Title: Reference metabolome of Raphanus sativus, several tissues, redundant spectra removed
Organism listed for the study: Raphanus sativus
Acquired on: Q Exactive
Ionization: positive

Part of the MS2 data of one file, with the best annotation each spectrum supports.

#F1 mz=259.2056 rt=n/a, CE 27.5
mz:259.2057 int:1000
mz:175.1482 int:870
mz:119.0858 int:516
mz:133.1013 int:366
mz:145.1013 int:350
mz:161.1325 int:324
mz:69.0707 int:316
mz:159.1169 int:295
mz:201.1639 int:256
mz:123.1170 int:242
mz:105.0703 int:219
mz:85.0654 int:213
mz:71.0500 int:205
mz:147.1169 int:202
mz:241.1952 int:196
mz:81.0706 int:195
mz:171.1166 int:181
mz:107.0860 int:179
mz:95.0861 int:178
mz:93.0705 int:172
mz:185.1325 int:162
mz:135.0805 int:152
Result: Composition C18H27O+; not identified further.
Peaks:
69.0707: C5H9+
71.0500: C4H7O+
81.0706: C6H9+
85.0654: C5H9O+
93.0705: C7H9+
95.0861: C7H11+
105.0703: C8H9+
107.0860: C8H11+
119.0858: C9H11+
123.1170: C9H15+
133.1013: C10H13+
135.0805: C9H11O+
145.1013: C11H13+
147.1169: C11H15+
159.1169: C12H15+
161.1325: C12H17+
171.1166: C13H15+
175.1482: C13H19+
185.1325: C14H17+
201.1639: C15H21+
241.1952: C18H25+
259.2057: C18H27O+ precursor

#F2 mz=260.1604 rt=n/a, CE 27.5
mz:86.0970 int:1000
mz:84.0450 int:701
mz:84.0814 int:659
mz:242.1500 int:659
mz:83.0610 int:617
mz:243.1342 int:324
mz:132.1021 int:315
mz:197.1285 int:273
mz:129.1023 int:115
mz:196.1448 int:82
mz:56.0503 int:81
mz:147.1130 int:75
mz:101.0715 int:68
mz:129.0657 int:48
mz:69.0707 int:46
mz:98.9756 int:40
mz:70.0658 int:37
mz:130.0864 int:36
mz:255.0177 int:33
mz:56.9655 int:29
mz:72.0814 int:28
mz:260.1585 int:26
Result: C11H22N3O4+; most likely C11H21N3O4 as [M+H]+. No structure assigned. Likely class: Carboxylic acids and derivatives.
Peaks:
56.0503: C3H6N+
69.0707: C5H9+
83.0610: C4H7N2+
84.0450: C4H6NO+
84.0814: C5H10N+
86.0970: C5H12N+
101.0715: C4H9N2O+
129.0657: C5H9N2O2+
129.1023: C6H13N2O+
132.1021: C6H14NO2+
147.1130: C6H15N2O2+
196.1448: C10H18N3O+
197.1285: C10H17N2O2+
242.1500: C11H20N3O3+
243.1342: C11H19N2O4+
260.1585: C11H22N3O4+ precursor
Possible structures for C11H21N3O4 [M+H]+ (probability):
Gln-Ile, CCC(C)C(NC(=O)C(N)CCC(N)=O)C(=O)O 13%
Gln-Leu, CC(C)CC(NC(=O)C(N)CCC(N)=O)C(=O)O 4%
other 83%

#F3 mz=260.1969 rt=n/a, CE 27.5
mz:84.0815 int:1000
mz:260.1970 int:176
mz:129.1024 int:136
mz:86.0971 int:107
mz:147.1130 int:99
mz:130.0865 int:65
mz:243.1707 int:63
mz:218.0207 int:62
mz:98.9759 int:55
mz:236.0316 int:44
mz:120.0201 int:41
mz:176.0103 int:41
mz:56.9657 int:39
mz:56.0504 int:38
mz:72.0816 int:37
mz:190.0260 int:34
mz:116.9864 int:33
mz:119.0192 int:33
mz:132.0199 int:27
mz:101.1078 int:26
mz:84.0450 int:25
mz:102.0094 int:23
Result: Formula C12H25N3O3, ion [M+H]+. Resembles H-Lys-Leu-OH (CC(C)CC(NC(=O)C(N)CCCCN)C(=O)O) but not peak for peak; possibly an isomer. The spectrum does not separate it from Lysyl-Isoleucine (CCC(C)C(NC(=O)C(N)CCCCN)C(=O)O).
Peaks:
56.0504: C3H6N+
84.0815: C5H10N+
86.0971: C5H12N+
101.1078: C5H13N2+
129.1024: C6H13N2O+
130.0865: C6H12NO2+
147.1130: C6H15N2O2+
243.1707: C12H23N2O3+
260.1970: C12H26N3O3+ precursor

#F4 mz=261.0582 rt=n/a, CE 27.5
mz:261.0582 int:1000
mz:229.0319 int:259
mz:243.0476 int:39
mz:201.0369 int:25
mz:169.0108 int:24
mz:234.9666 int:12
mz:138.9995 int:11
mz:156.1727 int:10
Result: C8H14NaO8+; most likely C8H14O8 as [M+Na]+. No structure assigned.
Peaks:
169.0108: C5H6NaO5+
201.0369: C6H10NaO6+
229.0319: C7H10NaO7+
243.0476: C8H12NaO7+
261.0582: C8H14NaO8+ precursor

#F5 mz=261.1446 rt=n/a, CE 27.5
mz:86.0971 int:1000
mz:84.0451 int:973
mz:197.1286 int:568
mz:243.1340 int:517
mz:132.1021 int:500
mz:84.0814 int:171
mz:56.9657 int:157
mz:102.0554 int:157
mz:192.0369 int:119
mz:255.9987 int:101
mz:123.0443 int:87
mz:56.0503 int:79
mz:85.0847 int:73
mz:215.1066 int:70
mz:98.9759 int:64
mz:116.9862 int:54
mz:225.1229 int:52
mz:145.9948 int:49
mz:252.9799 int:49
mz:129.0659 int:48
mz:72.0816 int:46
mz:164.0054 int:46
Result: C11H21N2O5+; most likely C11H20N2O5 as [M+H]+. No structure assigned.
Peaks:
56.0503: C3H6N+
72.0816: C4H10N+
84.0451: C4H6NO+
84.0814: C5H10N+
86.0971: C5H12N+
102.0554: C4H8NO2+
123.0443: C7H7O2+
129.0659: C5H9N2O2+
132.1021: C6H14NO2+
197.1286: C10H17N2O2+
243.1340: C11H19N2O4+
Possible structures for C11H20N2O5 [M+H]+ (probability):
glutamylisoleucine, CCC(C)C(NC(=O)C(N)CCC(=O)O)C(=O)O 43%
Glu-Leu, CC(C)CC(NC(=O)C(N)CCC(=O)O)C(=O)O 3%
gamma-Glu-Ile, CCC(C)C(NC(=O)CCC(N)C(=O)O)C(=O)O 3%
other 51%

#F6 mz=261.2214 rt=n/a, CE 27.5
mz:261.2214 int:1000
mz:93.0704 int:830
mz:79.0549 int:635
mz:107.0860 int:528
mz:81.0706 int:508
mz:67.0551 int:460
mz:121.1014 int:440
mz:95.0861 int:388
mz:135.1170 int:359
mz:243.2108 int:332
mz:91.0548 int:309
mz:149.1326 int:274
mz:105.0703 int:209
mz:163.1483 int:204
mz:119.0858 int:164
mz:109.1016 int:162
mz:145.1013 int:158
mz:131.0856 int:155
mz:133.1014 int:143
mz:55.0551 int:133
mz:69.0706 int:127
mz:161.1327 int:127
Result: Composition C18H29O+; not identified further.
Peaks:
55.0551: C4H7+
67.0551: C5H7+
69.0706: C5H9+
79.0549: C6H7+
81.0706: C6H9+
91.0548: C7H7+
93.0704: C7H9+
95.0861: C7H11+
105.0703: C8H9+
107.0860: C8H11+
109.1016: C8H13+
119.0858: C9H11+
121.1014: C9H13+
131.0856: C10H11+
133.1014: C10H13+
135.1170: C10H15+
145.1013: C11H13+
149.1326: C11H17+
161.1327: C12H17+
163.1483: C12H19+
243.2108: C18H27+
261.2214: C18H29O+ precursor

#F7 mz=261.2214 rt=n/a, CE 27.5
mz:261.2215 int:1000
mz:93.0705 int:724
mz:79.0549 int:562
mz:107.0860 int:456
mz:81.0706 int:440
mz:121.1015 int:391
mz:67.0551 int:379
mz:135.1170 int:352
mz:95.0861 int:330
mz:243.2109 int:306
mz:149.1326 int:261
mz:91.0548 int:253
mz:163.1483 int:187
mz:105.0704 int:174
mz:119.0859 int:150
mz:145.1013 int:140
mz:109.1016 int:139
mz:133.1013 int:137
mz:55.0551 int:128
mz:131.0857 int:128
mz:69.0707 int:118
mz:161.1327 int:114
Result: Composition C18H29O+; not identified further.
Peaks:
55.0551: C4H7+
67.0551: C5H7+
69.0707: C5H9+
79.0549: C6H7+
81.0706: C6H9+
91.0548: C7H7+
93.0705: C7H9+
95.0861: C7H11+
105.0704: C8H9+
107.0860: C8H11+
109.1016: C8H13+
119.0859: C9H11+
121.1015: C9H13+
131.0857: C10H11+
133.1013: C10H13+
135.1170: C10H15+
145.1013: C11H13+
149.1326: C11H17+
161.1327: C12H17+
163.1483: C12H19+
243.2109: C18H27+
261.2215: C18H29O+ precursor

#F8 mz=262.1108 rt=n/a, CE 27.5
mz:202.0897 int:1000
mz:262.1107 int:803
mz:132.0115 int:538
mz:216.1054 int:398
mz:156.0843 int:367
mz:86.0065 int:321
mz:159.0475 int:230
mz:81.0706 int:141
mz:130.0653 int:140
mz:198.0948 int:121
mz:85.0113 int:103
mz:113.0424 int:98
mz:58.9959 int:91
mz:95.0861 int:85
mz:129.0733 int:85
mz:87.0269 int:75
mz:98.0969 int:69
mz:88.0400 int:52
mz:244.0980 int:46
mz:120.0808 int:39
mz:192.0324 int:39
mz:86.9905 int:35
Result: C11H20NO4S+; most likely C11H19NO4S as [M+H]+. No structure assigned. Likely class: Carboxylic acids and derivatives.
Peaks:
58.9959: C2H3S+
81.0706: C6H9+
85.0113: C4H5S+
86.0065: C3H4NS+
87.0269: C4H7S+
88.0400: C3H6NO2+
95.0861: C7H11+
98.0969: C6H12N+
113.0424: C6H9S+
129.0733: C7H13S+
130.0653: C9H8N+
132.0115: C4H6NO2S+
156.0843: C8H14NS+
159.0475: C7H11O2S+
198.0948: C10H16NOS+
202.0897: C9H16NO2S+
216.1054: C10H18NO2S+
262.1107: C11H20NO4S+ precursor

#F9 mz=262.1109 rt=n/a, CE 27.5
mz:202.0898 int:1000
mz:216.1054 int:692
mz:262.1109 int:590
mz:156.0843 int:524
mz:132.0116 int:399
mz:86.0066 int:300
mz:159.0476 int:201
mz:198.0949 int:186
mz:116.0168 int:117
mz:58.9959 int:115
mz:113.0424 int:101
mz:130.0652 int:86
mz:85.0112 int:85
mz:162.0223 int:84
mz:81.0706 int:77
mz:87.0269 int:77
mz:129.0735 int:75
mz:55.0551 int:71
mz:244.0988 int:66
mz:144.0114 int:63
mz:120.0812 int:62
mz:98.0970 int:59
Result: C11H20NO4S+; most likely C11H19NO4S as [M+H]+. No structure assigned. Likely class: Carboxylic acids and derivatives.
Peaks:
55.0551: C4H7+
58.9959: C2H3S+
81.0706: C6H9+
85.0112: C4H5S+
86.0066: C3H4NS+
87.0269: C4H7S+
98.0970: C6H12N+
113.0424: C6H9S+
116.0168: C4H6NOS+
120.0812: C8H10N+
129.0735: C7H13S+
130.0652: C9H8N+
132.0116: C4H6NO2S+
144.0114: C5H6NO2S+
156.0843: C8H14NS+
159.0476: C7H11O2S+
162.0223: C5H8NO3S+
198.0949: C10H16NOS+
202.0898: C9H16NO2S+
216.1054: C10H18NO2S+
262.1109: C11H20NO4S+ precursor

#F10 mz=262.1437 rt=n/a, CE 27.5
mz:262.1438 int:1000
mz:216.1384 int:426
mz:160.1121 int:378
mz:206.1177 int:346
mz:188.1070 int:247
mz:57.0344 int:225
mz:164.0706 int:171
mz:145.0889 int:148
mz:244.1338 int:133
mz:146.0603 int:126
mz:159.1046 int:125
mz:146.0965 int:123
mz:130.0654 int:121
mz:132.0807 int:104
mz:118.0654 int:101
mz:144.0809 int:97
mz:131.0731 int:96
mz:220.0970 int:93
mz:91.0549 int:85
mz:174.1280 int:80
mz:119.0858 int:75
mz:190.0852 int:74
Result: Composition C15H20NO3+; not identified further.
Peaks:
57.0344: C3H5O+
91.0549: C7H7+
118.0654: C8H8N+
119.0858: C9H11+
130.0654: C9H8N+
131.0731: C9H9N+•
132.0807: C9H10N+
144.0809: C10H10N+
145.0889: C10H11N+•
146.0603: C9H8NO+
146.0965: C10H12N+
159.1046: C11H13N+•
160.1121: C11H14N+
164.0706: C9H10NO2+
174.1280: C12H16N+
188.1070: C12H14NO+
206.1177: C12H16NO2+
216.1384: C14H18NO+
220.0970: C12H14NO3+
244.1338: C15H18NO2+
262.1438: C15H20NO3+ precursor

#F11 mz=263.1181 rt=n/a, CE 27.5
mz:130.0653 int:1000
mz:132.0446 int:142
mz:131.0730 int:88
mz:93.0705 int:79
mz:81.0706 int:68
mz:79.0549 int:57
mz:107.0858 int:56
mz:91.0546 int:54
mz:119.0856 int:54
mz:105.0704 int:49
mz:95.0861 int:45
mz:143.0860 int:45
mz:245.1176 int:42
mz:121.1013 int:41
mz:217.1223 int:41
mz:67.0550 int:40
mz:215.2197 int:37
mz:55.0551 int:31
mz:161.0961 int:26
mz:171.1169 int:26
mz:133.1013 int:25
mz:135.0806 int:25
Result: C17H15N2O+; most likely C17H14N2O as [M+H]+. No structure assigned.
Peaks:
67.0550: C5H7+
79.0549: C6H7+
81.0706: C6H9+
91.0546: C7H7+
93.0705: C7H9+
105.0704: C8H9+
119.0856: C9H11+
130.0653: C9H8N+
132.0446: C8H6NO+
143.0860: C11H11+
Possible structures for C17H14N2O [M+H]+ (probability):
3-(1H-indol-6-ylmethyl)-1,3-dihydroindol-2-one, O=C1Nc2ccccc2C1Cc1ccc2cc[nH]c2c1 21%
3-(1H-indol-4-ylmethyl)-1,3-dihydroindol-2-one, O=C1Nc2ccccc2C1Cc1cccc2[nH]ccc12 8%
other 71%

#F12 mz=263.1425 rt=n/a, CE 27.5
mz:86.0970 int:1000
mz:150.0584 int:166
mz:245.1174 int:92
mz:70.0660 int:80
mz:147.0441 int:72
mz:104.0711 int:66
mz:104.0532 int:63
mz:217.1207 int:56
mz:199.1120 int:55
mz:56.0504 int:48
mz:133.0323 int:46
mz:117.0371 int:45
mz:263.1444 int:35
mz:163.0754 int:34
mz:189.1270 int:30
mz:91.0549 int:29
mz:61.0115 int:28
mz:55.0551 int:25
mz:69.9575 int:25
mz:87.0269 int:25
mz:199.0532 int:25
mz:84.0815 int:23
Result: C11H23N2O3S+; most likely C11H22N2O3S as [M+H]+. No structure assigned.
Peaks:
56.0504: C3H6N+
70.0660: C4H8N+
86.0970: C5H12N+
104.0532: C4H10NS+
104.0711: C4H10NO2+
117.0371: C5H9OS+
133.0323: C5H9O2S+
150.0584: C5H12NO2S+
263.1444: C11H23N2O3S+ precursor

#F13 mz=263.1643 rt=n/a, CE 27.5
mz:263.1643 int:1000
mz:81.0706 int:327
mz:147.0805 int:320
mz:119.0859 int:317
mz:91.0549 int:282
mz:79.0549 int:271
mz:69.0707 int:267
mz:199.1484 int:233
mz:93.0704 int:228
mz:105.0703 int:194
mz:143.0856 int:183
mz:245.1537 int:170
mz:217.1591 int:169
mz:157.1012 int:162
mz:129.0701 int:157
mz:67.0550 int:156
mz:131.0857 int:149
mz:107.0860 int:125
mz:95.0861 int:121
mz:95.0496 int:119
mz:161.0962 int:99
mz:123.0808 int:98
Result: Composition C16H23O3+; not identified further.
Peaks:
67.0550: C5H7+
69.0707: C5H9+
79.0549: C6H7+
81.0706: C6H9+
91.0549: C7H7+
93.0704: C7H9+
95.0496: C6H7O+
95.0861: C7H11+
105.0703: C8H9+
107.0860: C8H11+
119.0859: C9H11+
123.0808: C8H11O+
129.0701: C10H9+
131.0857: C10H11+
143.0856: C11H11+
147.0805: C10H11O+
157.1012: C12H13+
161.0962: C11H13O+
199.1484: C15H19+
217.1591: C15H21O+
245.1537: C16H21O2+
263.1643: C16H23O3+ precursor

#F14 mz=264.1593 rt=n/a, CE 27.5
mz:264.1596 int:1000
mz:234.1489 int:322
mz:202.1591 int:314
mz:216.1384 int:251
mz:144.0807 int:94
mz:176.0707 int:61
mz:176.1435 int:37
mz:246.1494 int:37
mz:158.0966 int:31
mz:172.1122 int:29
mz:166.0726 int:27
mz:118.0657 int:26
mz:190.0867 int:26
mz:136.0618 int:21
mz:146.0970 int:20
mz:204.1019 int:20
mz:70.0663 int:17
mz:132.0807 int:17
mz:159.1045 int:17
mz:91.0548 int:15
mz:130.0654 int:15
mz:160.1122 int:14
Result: Composition C15H22NO3+; not identified further.
Peaks:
70.0663: C4H8N+
91.0548: C7H7+
118.0657: C8H8N+
130.0654: C9H8N+
132.0807: C9H10N+
144.0807: C10H10N+
146.0970: C10H12N+
158.0966: C11H12N+
160.1122: C11H14N+
172.1122: C12H14N+
176.0707: C10H10NO2+
176.1435: C12H18N+
190.0867: C11H12NO2+
202.1591: C14H20N+
204.1019: C12H14NO2+
216.1384: C14H18NO+
234.1489: C14H20NO2+
246.1494: C15H20NO2+
264.1596: C15H22NO3+ precursor

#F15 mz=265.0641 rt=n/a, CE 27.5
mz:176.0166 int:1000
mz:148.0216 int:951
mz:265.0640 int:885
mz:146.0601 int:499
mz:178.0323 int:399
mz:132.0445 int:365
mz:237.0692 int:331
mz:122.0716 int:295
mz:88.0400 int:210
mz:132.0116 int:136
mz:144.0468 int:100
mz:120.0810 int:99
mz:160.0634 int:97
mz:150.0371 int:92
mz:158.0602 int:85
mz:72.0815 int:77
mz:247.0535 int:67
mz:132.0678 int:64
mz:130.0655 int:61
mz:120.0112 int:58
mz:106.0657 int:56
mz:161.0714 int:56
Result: C12H13N2O3S+; most likely C12H12N2O3S as [M+H]+. No structure assigned. Likely class: Carboxylic acids and derivatives.
Peaks:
88.0400: C3H6NO2+
106.0657: C7H8N+
120.0112: C3H6NO2S+
120.0810: C8H10N+
130.0655: C9H8N+
132.0116: C4H6NO2S+
132.0445: C8H6NO+
146.0601: C9H8NO+
148.0216: C8H6NS+
150.0371: C8H8NS+
158.0602: C10H8NO+
161.0714: C9H9N2O+
176.0166: C9H6NOS+
178.0323: C9H8NOS+
237.0692: C11H13N2O2S+
247.0535: C12H11N2O2S+
265.0640: C12H13N2O3S+ precursor

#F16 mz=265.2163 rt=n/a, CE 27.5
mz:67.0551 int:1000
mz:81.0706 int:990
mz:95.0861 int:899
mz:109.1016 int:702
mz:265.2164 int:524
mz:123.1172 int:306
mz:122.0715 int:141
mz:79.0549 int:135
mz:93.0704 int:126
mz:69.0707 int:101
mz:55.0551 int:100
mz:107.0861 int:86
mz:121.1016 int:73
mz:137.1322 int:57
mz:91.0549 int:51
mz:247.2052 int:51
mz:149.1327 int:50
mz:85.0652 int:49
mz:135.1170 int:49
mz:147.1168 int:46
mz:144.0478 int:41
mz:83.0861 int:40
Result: Composition C17H29O2+; not identified further. Likely class: Fatty Acyls.
Peaks:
55.0551: C4H7+
67.0551: C5H7+
69.0707: C5H9+
79.0549: C6H7+
81.0706: C6H9+
83.0861: C6H11+
85.0652: C5H9O+
91.0549: C7H7+
93.0704: C7H9+
95.0861: C7H11+
107.0861: C8H11+
109.1016: C8H13+
121.1016: C9H13+
123.1172: C9H15+
135.1170: C10H15+
137.1322: C10H17+
147.1168: C11H15+
149.1327: C11H17+
265.2164: C17H29O2+ precursor

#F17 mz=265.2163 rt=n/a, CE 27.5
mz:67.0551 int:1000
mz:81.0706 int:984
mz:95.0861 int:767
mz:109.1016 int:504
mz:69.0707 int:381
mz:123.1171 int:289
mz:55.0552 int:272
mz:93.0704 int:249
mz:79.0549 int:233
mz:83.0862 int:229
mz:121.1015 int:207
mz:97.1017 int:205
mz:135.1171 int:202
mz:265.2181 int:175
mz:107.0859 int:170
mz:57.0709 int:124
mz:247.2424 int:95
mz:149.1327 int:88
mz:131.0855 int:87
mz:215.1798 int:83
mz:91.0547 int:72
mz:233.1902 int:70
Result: Composition C17H29O2+; not identified further. Likely class: Fatty Acyls.
Peaks:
55.0552: C4H7+
57.0709: C4H9+
67.0551: C5H7+
69.0707: C5H9+
79.0549: C6H7+
81.0706: C6H9+
83.0862: C6H11+
91.0547: C7H7+
93.0704: C7H9+
95.0861: C7H11+
97.1017: C7H13+
107.0859: C8H11+
109.1016: C8H13+
121.1015: C9H13+
123.1171: C9H15+
131.0855: C10H11+
135.1171: C10H15+
149.1327: C11H17+
215.1798: C16H23+
233.1902: C16H25O+
265.2181: C17H29O2+ precursor

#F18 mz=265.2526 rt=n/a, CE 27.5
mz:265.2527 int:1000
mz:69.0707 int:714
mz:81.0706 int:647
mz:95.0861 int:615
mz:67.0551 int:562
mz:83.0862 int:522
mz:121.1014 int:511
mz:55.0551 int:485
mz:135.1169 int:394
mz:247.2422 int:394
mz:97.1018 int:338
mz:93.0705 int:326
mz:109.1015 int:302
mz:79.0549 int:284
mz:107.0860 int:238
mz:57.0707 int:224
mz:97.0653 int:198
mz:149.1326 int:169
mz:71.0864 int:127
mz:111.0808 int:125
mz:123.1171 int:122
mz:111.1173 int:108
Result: C18H33O+; most likely C18H34O2 as [M+H-H2O]+. No structure assigned.
Peaks:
55.0551: C4H7+
57.0707: C4H9+
67.0551: C5H7+
69.0707: C5H9+
71.0864: C5H11+
79.0549: C6H7+
81.0706: C6H9+
83.0862: C6H11+
93.0705: C7H9+
95.0861: C7H11+
97.0653: C6H9O+
97.1018: C7H13+
107.0860: C8H11+
109.1015: C8H13+
111.0808: C7H11O+
111.1173: C8H15+
121.1014: C9H13+
123.1171: C9H15+
135.1169: C10H15+
149.1326: C11H17+
247.2422: C18H31+
265.2527: C18H33O+ precursor

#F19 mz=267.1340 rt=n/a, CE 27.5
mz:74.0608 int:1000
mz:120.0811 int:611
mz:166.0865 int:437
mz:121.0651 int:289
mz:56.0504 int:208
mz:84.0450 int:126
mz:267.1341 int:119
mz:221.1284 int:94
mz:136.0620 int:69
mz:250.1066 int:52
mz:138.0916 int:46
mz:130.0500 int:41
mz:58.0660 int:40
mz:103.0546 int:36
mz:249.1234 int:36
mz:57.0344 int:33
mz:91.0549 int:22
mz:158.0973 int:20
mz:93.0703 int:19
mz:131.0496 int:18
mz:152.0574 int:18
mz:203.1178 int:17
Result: [M+H]+ of C13H18N2O4: H-Thr-Phe-OH, CC(O)C(N)C(=O)NC(Cc1ccccc1)C(=O)O, or an isomer much like it. Likely class: Carboxylic acids and derivatives.
Peaks:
56.0504: C3H6N+
58.0660: C3H8N+
74.0608: C3H8NO+
84.0450: C4H6NO+
120.0811: C8H10N+
121.0651: C8H9O+
130.0500: C5H8NO3+
138.0916: C8H12NO+
166.0865: C9H12NO2+
221.1284: C12H17N2O2+
267.1341: C13H19N2O4+ precursor
Possible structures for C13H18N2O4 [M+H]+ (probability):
H-Thr-Phe-OH, CC(O)C(N)C(=O)NC(Cc1ccccc1)C(=O)O 91%
other 9%

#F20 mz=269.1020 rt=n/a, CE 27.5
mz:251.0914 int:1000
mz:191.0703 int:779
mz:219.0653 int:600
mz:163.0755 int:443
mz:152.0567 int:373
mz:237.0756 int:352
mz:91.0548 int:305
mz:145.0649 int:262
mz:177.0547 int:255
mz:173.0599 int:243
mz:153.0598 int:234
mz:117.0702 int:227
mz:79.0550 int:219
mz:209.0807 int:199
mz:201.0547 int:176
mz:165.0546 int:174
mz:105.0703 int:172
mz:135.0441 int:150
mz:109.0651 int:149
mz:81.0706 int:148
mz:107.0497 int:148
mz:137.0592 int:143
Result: C13H17O6+; most likely C13H16O6 as [M+H]+. No structure assigned.
Peaks:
79.0550: C6H7+
81.0706: C6H9+
91.0548: C7H7+
105.0703: C8H9+
107.0497: C7H7O+
109.0651: C7H9O+
117.0702: C9H9+
135.0441: C8H7O2+
137.0592: C8H9O2+
145.0649: C10H9O+
163.0755: C10H11O2+
165.0546: C9H9O3+
173.0599: C11H9O2+
177.0547: C10H9O3+
191.0703: C11H11O3+
201.0547: C12H9O3+
209.0807: C11H13O4+
219.0653: C12H11O4+
237.0756: C12H13O5+
251.0914: C13H15O5+

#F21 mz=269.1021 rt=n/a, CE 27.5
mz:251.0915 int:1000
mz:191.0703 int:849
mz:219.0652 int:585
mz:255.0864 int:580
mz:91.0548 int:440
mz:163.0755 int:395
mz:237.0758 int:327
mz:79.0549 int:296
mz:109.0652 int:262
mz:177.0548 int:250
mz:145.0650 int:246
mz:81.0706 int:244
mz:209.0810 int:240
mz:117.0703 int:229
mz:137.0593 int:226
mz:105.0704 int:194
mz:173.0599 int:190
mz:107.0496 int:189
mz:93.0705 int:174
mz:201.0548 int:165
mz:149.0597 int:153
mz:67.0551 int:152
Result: C13H17O6+; most likely C13H16O6 as [M+H]+. No structure assigned.
Peaks:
67.0551: C5H7+
79.0549: C6H7+
81.0706: C6H9+
91.0548: C7H7+
93.0705: C7H9+
105.0704: C8H9+
107.0496: C7H7O+
109.0652: C7H9O+
117.0703: C9H9+
137.0593: C8H9O2+
145.0650: C10H9O+
149.0597: C9H9O2+
163.0755: C10H11O2+
173.0599: C11H9O2+
177.0548: C10H9O3+
191.0703: C11H11O3+
201.0548: C12H9O3+
209.0810: C11H13O4+
219.0652: C12H11O4+
237.0758: C12H13O5+
251.0915: C13H15O5+
255.0864: C12H15O6+

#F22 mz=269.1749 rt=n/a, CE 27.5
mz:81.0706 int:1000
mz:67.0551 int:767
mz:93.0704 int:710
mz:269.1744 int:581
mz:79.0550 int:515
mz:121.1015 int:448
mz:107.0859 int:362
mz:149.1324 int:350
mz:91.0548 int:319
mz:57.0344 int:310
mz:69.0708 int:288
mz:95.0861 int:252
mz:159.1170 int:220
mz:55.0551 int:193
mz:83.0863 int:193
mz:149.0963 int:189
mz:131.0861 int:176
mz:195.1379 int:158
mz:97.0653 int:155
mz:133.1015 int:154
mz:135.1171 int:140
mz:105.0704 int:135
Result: Composition C15H25O4+; not identified further.
Peaks:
55.0551: C4H7+
57.0344: C3H5O+
67.0551: C5H7+
69.0708: C5H9+
79.0550: C6H7+
81.0706: C6H9+
83.0863: C6H11+
91.0548: C7H7+
93.0704: C7H9+
95.0861: C7H11+
97.0653: C6H9O+
105.0704: C8H9+
107.0859: C8H11+
121.1015: C9H13+
131.0861: C10H11+
133.1015: C10H13+
135.1171: C10H15+
149.0963: C10H13O+
149.1324: C11H17+
159.1170: C12H15+
195.1379: C12H19O2+
269.1744: C15H25O4+ precursor

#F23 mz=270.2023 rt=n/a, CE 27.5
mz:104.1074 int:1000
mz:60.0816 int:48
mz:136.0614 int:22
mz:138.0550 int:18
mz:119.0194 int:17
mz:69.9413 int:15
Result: No confident match or formula.

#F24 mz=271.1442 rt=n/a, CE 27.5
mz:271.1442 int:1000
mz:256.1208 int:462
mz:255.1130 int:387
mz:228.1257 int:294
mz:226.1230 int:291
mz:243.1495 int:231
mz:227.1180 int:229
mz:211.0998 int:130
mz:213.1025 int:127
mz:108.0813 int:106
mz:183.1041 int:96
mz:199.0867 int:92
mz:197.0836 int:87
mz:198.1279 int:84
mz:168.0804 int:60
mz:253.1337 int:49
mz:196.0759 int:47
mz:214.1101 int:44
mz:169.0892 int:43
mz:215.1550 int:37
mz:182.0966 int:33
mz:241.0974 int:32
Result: C16H19N2O2+; most likely C16H18N2O2 as [M+H]+. No structure assigned.
Peaks:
108.0813: C7H10N+
168.0804: C12H10N+
182.0966: C13H12N+
183.1041: C13H13N+•
196.0759: C13H10NO+
197.0836: C13H11NO+•
198.1279: C14H16N+
199.0867: C12H11N2O+
211.0998: C14H13NO+•
213.1025: C13H13N2O+
215.1550: C14H19N2+
226.1230: C15H16NO+
227.1180: C14H15N2O+
228.1257: C14H16N2O+•
241.0974: C14H13N2O2+
243.1495: C15H19N2O+
253.1337: C16H17N2O+
255.1130: C15H15N2O2+
256.1208: C15H16N2O2+•
271.1442: C16H19N2O2+ precursor

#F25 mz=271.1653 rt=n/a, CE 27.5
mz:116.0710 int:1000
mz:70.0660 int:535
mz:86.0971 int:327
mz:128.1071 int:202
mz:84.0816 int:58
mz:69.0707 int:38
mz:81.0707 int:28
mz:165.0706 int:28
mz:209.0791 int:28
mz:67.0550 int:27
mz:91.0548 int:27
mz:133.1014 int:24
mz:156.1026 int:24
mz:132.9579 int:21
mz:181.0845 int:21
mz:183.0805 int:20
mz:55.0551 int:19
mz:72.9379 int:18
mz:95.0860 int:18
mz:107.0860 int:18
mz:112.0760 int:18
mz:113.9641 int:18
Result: C13H23N2O4+; most likely C13H22N2O4 as [M+H]+. No structure assigned. Likely class: Carboxylic acids and derivatives.
Peaks:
70.0660: C4H8N+
84.0816: C5H10N+
86.0971: C5H12N+
116.0710: C5H10NO2+
128.1071: C7H14NO+
Possible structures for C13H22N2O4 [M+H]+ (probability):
CC(=O)NC(CC(C)C)C(=O)N1CCCC1C(=O)O 10%
CCC(C)C(NC(C)=O)C(=O)N1CCCC1C(=O)O (in silico) 7%
other 83%
